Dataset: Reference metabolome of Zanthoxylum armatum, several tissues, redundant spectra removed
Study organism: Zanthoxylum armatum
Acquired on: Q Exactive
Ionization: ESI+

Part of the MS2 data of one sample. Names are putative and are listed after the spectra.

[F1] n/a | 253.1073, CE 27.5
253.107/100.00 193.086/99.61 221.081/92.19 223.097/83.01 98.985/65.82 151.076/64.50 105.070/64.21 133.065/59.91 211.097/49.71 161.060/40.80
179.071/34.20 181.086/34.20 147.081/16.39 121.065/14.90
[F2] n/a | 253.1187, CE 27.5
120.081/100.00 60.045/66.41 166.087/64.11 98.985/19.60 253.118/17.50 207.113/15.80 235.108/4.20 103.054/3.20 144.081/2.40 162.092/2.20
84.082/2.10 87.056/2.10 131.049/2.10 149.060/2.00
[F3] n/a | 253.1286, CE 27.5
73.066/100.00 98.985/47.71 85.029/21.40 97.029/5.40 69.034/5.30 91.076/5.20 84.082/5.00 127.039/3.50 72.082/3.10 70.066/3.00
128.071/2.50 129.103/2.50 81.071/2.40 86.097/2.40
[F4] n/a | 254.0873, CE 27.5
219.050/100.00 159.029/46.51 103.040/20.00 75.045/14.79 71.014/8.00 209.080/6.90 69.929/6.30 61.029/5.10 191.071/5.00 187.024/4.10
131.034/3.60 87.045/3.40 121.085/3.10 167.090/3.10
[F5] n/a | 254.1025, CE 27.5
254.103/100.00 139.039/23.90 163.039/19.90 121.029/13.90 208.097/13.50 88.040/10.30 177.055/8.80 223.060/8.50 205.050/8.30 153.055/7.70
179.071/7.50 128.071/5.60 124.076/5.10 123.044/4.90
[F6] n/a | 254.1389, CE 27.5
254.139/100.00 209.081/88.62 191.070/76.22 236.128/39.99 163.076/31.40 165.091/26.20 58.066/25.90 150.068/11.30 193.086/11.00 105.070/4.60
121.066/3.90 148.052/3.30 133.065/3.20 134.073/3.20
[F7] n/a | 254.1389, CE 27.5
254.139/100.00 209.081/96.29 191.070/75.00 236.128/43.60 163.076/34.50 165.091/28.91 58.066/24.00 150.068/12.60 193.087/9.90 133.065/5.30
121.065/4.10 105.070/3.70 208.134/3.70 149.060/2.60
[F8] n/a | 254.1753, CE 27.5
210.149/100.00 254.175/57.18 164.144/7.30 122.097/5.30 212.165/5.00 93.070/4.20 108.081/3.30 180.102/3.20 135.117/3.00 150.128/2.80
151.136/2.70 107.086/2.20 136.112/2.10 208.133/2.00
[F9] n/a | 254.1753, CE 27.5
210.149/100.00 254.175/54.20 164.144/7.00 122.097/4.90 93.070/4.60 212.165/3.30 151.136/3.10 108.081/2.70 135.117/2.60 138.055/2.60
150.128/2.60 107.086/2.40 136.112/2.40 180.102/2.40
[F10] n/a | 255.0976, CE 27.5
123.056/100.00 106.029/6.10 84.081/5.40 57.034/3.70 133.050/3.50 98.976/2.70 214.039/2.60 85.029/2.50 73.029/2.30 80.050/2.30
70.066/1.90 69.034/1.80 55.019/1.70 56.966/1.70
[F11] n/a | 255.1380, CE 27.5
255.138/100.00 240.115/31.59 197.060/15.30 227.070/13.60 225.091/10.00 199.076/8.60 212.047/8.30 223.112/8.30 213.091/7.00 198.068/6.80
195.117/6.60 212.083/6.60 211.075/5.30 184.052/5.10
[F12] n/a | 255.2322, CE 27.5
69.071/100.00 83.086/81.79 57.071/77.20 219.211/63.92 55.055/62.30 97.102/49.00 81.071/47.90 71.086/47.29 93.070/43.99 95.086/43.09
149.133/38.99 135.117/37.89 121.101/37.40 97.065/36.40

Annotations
F1 (253.1073): Composition C13H17O5+; not identified further.
Assigned peaks: 253.107 precursor; 223.097 C12H15O4+ loss of CH2O; 221.081 C12H13O4+ loss of CH4O; 211.097 C11H15O4+ loss of C2H2O; 193.086 C11H13O3+ loss of C2H4O2; 181.086 C10H13O3+ loss of C3H4O2; 179.071 C10H11O3+ loss of C3H6O2; 161.060 C10H9O2+ loss of C3H8O3; 151.076 C9H11O2+; 147.081 C10H11O+; 133.065 C9H9O+; 121.065 C8H9O+; 105.070 C8H9+
F2 (253.1187): [M+H]+ of C12H16N2O4: Ser-phe, NC(CO)C(=O)NC(Cc1ccccc1)C(=O)O, or an isomer much like it.
Chance of each structure for C12H16N2O4 [M+H]+: Ser-phe, NC(CO)C(=O)NC(Cc1ccccc1)C(=O)O, p=93%; other, p=7%
Assigned peaks: 253.118 precursor; 235.108 C12H15N2O3+ loss of H2O; 207.113 C11H15N2O2+ loss of CH2O2; 166.087 C9H12NO2+ loss of C3H5NO2; 120.081 C8H10N+; 60.045 C2H6NO+
F3 (253.1286): Likely formula C10H20O7 ([M+H]+, ion C10H21O7+).
Assigned peaks: 97.029 C5H5O2+; 91.076 C4H11O2+; 85.029 C4H5O2+; 73.066 C4H9O+; 69.034 C4H5O+
F4 (254.0873): Likely formula C8H12O8 ([M+NH4]+, ion C8H16NO8+).
Chance of each structure for C8H12O8 [M+NH4]+: COC(=O)C(O)C(O)(C(=O)OC)C(=O)OC (in silico), p=13%; COC(=O)C(O)C(O)(CC(=O)O)C(=O)OC, p=9%; other, p=78%
Assigned peaks: 219.050 C8H11O7+ loss of H2O + NH3; 187.024 C7H7O6+ loss of CH9NO2; 159.029 C6H7O5+ loss of C2H9NO3; 103.040 C4H7O3+; 75.045 C3H7O2+; 71.014 C3H3O2+; 61.029 C2H5O2+
F5 (254.1025): Likely formula C12H15NO5 ([M+H]+, ion C12H16NO5+).
Assigned peaks: 254.103 precursor; 223.060 C11H11O5+ loss of CH5N; 208.097 C11H14NO3+ loss of CH2O2; 205.050 C11H9O4+ loss of CH7NO; 179.071 C10H11O3+ loss of C2H5NO2; 177.055 C10H9O3+ loss of C2H7NO2; 163.039 C9H7O3+ loss of C3H9NO2; 153.055 C8H9O3+; 139.039 C7H7O3+; 128.071 C6H10NO2+; 124.076 C7H10NO+; 123.044 C7H7O2+; 121.029 C7H5O2+; 88.040 C3H6NO2+
F6 (254.1389): Likely formula C13H19NO4 ([M+H]+, ion C13H20NO4+).
Chance of each structure for C13H19NO4 [M+H]+: COc1cc(CCN(C)C)c(C(=O)O)cc1OC (in silico), p=16%; other, p=84%
Assigned peaks: 254.139 precursor; 236.128 C13H18NO3+ loss of H2O; 209.081 C11H13O4+ loss of C2H7N; 193.086 C11H13O3+ loss of C2H7NO; 191.070 C11H11O3+ loss of C2H9NO; 165.091 C10H13O2+ loss of C3H7NO2; 163.076 C10H11O2+ loss of C3H9NO2; 150.068 C9H10O2+•; 121.066 C8H9O+; 105.070 C8H9+; 58.066 C3H8N+
F7 (254.1389): Likely formula C13H19NO4 ([M+H]+, ion C13H20NO4+).
Chance of each structure for C13H19NO4 [M+H]+: COc1cc(CCN(C)C)c(C(=O)O)cc1OC (in silico), p=16%; other, p=84%
Assigned peaks: 254.139 precursor; 236.128 C13H18NO3+ loss of H2O; 209.081 C11H13O4+ loss of C2H7N; 193.087 C11H13O3+ loss of C2H7NO; 191.070 C11H11O3+ loss of C2H9NO; 165.091 C10H13O2+ loss of C3H7NO2; 163.076 C10H11O2+ loss of C3H9NO2; 150.068 C9H10O2+•; 133.065 C9H9O+; 121.065 C8H9O+; 58.066 C3H8N+
F8 (254.1753): Tentative composition C14H24NO3+.
Assigned peaks: 254.175 precursor; 212.165 C12H22NO2+ loss of C2H2O; 210.149 C12H20NO2+ loss of C2H4O; 164.144 C11H18N+ loss of C3H6O3; 122.097 C8H12N+; 93.070 C7H9+
F9 (254.1753): Tentative composition C14H24NO3+.
Assigned peaks: 254.175 precursor; 210.149 C12H20NO2+ loss of C2H4O; 164.144 C11H18N+ loss of C3H6O3; 122.097 C8H12N+; 93.070 C7H9+
F10 (255.0976): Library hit: Nicotinamide riboside; C11H15N2O5; [M]+; NC(=O)c1ccc[n+](C2OC(CO)C(O)C2O)c1.
Assigned peaks: 133.050 C5H9O4+; 123.056 C6H7N2O+; 106.029 C6H4NO+; 85.029 C4H5O2+; 73.029 C3H5O2+; 69.034 C4H5O+; 57.034 C3H5O+; 55.019 C3H3O+
F11 (255.1380): Composition C17H19O2+; not identified further.
Assigned peaks: 255.138 precursor; 240.115 C16H16O2+•; 225.091 C15H13O2+ loss of C2H6; 223.112 C16H15O+ loss of CH4O; 213.091 C14H13O2+ loss of C3H6; 212.083 C14H12O2+•; 211.075 C14H11O2+ loss of C3H8; 199.076 C13H11O2+ loss of C4H8; 198.068 C13H10O2+•; 197.060 C13H9O2+ loss of C4H10; 195.117 C15H15+ loss of C2H4O2; 184.052 C12H8O2+•
F12 (255.2322): Composition C16H31O2+; not identified further. Likely class: Fatty Acyls.
Assigned peaks: 219.211 C16H27+ loss of 2 H2O; 135.117 C10H15+; 121.101 C9H13+; 97.102 C7H13+; 97.065 C6H9O+; 95.086 C7H11+; 93.070 C7H9+; 83.086 C6H11+; 81.071 C6H9+; 71.086 C5H11+; 69.071 C5H9+; 57.071 C4H9+; 55.055 C4H7+
